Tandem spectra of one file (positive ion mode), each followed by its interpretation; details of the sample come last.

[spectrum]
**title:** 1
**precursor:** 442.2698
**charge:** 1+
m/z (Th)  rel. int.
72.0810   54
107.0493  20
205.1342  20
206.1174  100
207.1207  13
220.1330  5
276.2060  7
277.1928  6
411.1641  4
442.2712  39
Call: C25H36N3O4+; most likely C25H35N3O4 as [M+H]+. No structure assigned. Estimated probability 0.95. RT 168 s.
Possible structures for C25H35N3O4 [M+H]+ (probability): NCCCCN(CCCNC(=O)CCc1ccc(O)cc1)C(=O)CCc1ccc(O)cc1 (in silico) 17% | O=C(CCc1ccc(O)cc1)NCCCCNCCCNC(=O)CCc1ccc(O)cc1 (in silico) 3% | something else 80%

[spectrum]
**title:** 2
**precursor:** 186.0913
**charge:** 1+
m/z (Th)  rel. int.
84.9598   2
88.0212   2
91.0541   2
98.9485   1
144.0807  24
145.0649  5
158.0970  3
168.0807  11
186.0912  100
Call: C12H12NO+; most likely C12H11NO as [M+H]+. No structure assigned. Estimated probability 0.87. RT 197 s.
Possible structures for C12H11NO [M+H]+ (probability): N-acetyl-2-naphthylamine, CC(=O)Nc1ccc2ccccc2c1 6% | N-naphthalen-1-ylacetamide, CC(=O)Nc1cccc2ccccc12 5% | something else 89%

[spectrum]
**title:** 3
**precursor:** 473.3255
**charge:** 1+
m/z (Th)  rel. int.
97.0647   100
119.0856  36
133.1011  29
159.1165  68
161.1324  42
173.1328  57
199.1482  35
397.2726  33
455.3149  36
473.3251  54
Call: The ion is C29H45O5+. Estimated probability 1.00. RT 289 s.

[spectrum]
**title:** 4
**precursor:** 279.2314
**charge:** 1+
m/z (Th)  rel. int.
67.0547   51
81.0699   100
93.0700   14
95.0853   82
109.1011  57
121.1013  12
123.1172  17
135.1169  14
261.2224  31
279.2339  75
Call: C18H30O2, [M+H]+: FA 18:3 or an isomer (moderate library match). RT 320 s.

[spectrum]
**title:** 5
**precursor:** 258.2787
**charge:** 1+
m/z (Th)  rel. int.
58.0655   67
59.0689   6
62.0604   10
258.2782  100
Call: The ion is C16H36NO+. Estimated probability 0.98. RT 374 s.

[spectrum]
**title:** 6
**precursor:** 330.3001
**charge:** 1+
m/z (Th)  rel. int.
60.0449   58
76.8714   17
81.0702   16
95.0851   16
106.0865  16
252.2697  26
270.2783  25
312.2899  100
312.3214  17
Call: C19H40NO3+; most likely C19H39NO3 as [M+H]+. No structure assigned. Estimated probability 0.96. RT 394 s.

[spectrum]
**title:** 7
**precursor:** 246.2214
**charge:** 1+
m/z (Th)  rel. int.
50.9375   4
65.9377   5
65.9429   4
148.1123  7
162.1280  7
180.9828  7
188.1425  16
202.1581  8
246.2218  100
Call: The ion is C17H28N+. Estimated probability 0.92. RT 559 s.
Possible structures for C17H27N [M+H]+ (probability): 4-(3-methylbut-3-en-2-yl)-N,N-dipropylaniline, C=C(C)C(C)c1ccc(N(CCC)CCC)cc1 9% | 1-ethyl-2,2,3,3,4,4-hexamethylquinoline, CCN1c2ccccc2C(C)(C)C(C)(C)C1(C)C 4% | 4-heptan-4-yl-N-methyl-N-prop-1-en-2-ylaniline, C=C(C)N(C)c1ccc(C(CCC)CCC)cc1 3% | something else 84%

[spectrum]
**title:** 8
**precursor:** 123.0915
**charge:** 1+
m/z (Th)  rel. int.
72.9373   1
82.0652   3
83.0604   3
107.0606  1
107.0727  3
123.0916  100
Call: The ion is C7H11N2+. Estimated probability 1.00. RT 706 s.

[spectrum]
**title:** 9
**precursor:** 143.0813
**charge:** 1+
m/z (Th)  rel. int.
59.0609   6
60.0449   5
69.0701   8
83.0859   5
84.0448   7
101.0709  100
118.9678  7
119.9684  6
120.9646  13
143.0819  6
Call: C6H11N2O2+; most likely C6H10N2O2 as [M+H]+. No structure assigned. Estimated probability 0.94. RT 707 s.
Possible structures for C6H10N2O2 [M+H]+ (probability): N-[(Z)-2-acetamidoethenyl]acetamide, CC(=O)NC=CNC(C)=O 22% | CC(=O)N=C(C)NC(C)=O (in silico) 9% | something else 69%

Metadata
Source: Rattus
Instrument: Q Exactive
Preparation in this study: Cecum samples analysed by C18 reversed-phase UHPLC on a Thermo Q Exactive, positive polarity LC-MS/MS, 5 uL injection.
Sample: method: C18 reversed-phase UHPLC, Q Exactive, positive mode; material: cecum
Data set: SEED - Rat Cecum
